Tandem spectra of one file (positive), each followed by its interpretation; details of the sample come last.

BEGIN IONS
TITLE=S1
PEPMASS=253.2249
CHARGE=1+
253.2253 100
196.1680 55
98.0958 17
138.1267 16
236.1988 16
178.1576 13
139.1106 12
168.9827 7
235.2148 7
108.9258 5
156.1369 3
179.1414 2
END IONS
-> Composition C15H29N2O+; not identified further. RT 74.9 min.

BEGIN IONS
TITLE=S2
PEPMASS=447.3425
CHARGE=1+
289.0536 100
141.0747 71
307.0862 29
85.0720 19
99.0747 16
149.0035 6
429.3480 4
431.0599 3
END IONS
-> Unassigned. RT 78.9 min.

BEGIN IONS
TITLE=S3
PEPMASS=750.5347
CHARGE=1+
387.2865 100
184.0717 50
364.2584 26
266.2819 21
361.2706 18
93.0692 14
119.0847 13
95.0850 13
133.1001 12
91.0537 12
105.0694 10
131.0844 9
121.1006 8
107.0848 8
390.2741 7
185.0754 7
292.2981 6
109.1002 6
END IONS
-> Composition C43H77NO7P+; not identified further. RT 75.3 min.

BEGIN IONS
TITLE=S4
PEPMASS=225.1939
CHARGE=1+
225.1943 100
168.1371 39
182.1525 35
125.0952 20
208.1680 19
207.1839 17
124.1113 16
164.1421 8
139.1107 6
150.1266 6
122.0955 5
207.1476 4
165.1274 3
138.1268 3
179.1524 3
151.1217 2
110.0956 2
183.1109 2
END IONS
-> Likely formula C13H24N2O ([M+H]+, ion C13H25N2O+). RT 78.2 min.

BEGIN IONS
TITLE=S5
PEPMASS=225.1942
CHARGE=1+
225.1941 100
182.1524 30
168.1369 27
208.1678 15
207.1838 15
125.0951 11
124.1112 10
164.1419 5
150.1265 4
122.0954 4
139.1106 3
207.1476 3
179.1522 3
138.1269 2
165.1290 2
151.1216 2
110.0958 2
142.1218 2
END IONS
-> Likely formula C13H24N2O ([M+H]+, ion C13H25N2O+). RT 74.9 min.

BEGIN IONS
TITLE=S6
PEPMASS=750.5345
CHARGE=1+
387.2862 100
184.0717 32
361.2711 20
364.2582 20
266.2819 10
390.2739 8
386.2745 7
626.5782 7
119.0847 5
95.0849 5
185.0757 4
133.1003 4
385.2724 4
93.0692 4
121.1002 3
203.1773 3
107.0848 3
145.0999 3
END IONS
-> Composition C43H77NO7P+; not identified further. Likely class: Glycerophospholipids. RT 79.7 min.

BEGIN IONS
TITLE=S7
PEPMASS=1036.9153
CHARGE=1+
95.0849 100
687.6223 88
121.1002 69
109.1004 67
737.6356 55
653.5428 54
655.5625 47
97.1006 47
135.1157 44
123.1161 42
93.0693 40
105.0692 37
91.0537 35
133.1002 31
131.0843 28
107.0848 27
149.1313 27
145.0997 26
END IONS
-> Likely formula C67H118O6 ([M+NH4]+, ion C67H122NO6+). Likely class: Glycerolipids. RT 72.4 min.

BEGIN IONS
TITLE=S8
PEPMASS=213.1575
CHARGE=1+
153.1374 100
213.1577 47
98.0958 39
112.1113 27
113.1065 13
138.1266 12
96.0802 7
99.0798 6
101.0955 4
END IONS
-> Composition C11H21N2O2+; not identified further. RT 76.2 min.

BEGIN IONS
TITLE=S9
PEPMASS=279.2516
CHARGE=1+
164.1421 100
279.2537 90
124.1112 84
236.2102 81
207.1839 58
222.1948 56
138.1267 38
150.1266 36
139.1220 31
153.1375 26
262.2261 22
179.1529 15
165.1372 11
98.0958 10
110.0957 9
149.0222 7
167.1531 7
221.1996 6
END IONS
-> Likely formula C16H30N4 ([M+H]+, ion C16H31N4+). RT 78.4 min.

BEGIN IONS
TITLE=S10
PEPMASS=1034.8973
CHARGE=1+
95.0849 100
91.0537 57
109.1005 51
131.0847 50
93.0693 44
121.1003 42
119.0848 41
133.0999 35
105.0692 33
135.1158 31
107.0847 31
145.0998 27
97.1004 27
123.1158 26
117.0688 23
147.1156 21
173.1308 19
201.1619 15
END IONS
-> Ion formula probably C67H120NO6+. RT 72.0 min.

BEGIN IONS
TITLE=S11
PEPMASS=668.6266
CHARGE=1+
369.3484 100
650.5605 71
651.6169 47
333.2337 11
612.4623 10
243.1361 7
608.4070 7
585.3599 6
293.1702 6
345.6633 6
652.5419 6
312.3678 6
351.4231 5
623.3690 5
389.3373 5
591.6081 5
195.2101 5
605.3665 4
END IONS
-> Level 3: CE 18:1 | C45H78O2 | [M+NH4]+. RT 72.8 min.

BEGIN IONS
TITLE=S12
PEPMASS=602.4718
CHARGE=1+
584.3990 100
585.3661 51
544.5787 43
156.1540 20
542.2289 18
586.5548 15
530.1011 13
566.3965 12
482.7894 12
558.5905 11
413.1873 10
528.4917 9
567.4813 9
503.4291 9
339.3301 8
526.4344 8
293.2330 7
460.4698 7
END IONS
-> Unknown. RT 78.7 min.

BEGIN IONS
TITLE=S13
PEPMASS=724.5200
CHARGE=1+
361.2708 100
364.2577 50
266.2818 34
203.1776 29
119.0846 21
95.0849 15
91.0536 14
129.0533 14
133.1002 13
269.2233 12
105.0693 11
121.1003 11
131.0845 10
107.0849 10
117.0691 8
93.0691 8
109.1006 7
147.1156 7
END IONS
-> Composition C41H75NO7P+; not identified further. RT 78.6 min.

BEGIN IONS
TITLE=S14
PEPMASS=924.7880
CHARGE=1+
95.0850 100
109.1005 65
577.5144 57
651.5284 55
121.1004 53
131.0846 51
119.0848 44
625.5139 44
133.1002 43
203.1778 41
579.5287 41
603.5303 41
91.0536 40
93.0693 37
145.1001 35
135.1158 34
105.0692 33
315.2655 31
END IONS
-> Lipid: TG 56:6 (C59H102O6, [M+NH4]+). RT 72.4 min.

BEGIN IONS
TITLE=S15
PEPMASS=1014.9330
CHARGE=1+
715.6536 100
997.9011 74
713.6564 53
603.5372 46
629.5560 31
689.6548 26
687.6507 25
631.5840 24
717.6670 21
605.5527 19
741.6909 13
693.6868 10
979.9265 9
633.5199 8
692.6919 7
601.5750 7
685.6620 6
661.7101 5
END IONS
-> Composition C65H124NO6+; not identified further. RT 73.3 min.

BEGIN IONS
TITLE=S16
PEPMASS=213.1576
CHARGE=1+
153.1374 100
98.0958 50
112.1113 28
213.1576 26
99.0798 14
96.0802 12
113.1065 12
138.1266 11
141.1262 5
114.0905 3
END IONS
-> Composition C11H21N2O2+; not identified further. RT 77.3 min.

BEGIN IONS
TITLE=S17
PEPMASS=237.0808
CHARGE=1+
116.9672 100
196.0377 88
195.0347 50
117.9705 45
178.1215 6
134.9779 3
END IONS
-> Unknown. RT 82.8 min.

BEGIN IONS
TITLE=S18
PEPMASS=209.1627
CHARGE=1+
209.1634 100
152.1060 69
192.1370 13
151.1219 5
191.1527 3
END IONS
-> Likely formula C12H20N2O ([M+H]+, ion C12H21N2O+). RT 79.6 min.

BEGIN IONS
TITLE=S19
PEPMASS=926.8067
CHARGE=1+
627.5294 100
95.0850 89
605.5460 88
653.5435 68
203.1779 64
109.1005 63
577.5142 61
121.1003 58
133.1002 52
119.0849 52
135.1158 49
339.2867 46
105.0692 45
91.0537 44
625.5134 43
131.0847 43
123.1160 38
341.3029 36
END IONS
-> triacylglycerol; TG 56:5; C59H104O6; [M+NH4]+. Only the total of carbons and double bonds is known. RT 74.0 min.

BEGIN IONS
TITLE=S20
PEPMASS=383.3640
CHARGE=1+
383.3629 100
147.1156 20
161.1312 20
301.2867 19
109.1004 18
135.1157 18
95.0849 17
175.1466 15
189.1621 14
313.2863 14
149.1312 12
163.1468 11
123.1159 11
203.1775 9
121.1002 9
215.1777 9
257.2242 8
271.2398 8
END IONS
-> Composition C28H47+; not identified further. RT 73.0 min.
Ranked candidates: CC(C)CCCC(C)C1(C)CCC2C3CC=C4CC(O)CCC4(C)C3CCC21C as [M+H-H2O]+, p=0.20; Campesterol, CC(C)C(C)CCC(C)C1CCC2C3CC=C4CC(O)CCC4(C)C3CCC12C as [M+H-H2O]+, p=0.11; C=C1CCC2(C)C(=CCC3C2CCC2(C)C(C(C)CCCC(C)C)CCC32)C1 as [M+H]+, p=0.10; CC(C)CCCC(C)C1CCC2C3CC=C4CC(C)(O)CCC4(C)C3CCC12C as [M+H-H2O]+, p=0.06; CC(C)CCCC(C)C1CCCC2C3CC=C4CC(O)CCC4(C)C3CCC12C as [M+H-H2O]+, p=0.06; none of these, p=0.47

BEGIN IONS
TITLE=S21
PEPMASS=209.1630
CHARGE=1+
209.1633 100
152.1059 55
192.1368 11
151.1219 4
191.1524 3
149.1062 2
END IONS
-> Likely formula C12H20N2O ([M+H]+, ion C12H21N2O+). RT 82.1 min.

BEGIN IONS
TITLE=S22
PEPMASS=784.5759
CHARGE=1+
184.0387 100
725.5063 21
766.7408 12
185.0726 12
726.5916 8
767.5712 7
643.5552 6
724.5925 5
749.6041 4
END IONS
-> Lipid PC 34:0 (C42H84NO8P, [M+Na]+); chains and positions are not fixed. This ion alone may not settle the call. RT 76.0 min.

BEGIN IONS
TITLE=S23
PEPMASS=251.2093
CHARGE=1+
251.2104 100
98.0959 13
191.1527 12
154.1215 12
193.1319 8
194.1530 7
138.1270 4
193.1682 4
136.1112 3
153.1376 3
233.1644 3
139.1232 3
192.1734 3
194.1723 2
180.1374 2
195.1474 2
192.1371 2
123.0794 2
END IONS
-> Formula only (level 4): C15H26N2O, [M+H]+. RT 87.9 min.

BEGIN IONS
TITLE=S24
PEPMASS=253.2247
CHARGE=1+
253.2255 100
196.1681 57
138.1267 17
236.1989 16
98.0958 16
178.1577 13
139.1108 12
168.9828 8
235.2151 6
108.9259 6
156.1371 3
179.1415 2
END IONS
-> Composition C15H29N2O+; not identified further. RT 75.9 min.

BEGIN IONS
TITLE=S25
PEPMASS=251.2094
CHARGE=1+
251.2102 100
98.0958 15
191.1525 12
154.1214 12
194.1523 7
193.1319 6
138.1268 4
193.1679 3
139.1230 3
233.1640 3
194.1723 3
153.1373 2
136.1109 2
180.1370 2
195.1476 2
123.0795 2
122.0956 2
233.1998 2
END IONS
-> Level 4: C15H26N2O | [M+H]+. RT 86.7 min.

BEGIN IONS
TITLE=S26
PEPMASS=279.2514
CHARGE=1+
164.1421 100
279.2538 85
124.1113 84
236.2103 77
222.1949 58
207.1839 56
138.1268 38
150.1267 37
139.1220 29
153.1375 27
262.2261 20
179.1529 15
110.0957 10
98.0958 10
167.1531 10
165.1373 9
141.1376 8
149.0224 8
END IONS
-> Likely formula C16H30N4 ([M+H]+, ion C16H31N4+). RT 77.3 min.

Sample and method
Sample origin: Mus musculus
Strain: C57BL/6J
Method: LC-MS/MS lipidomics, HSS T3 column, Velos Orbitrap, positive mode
Material: lung
Project: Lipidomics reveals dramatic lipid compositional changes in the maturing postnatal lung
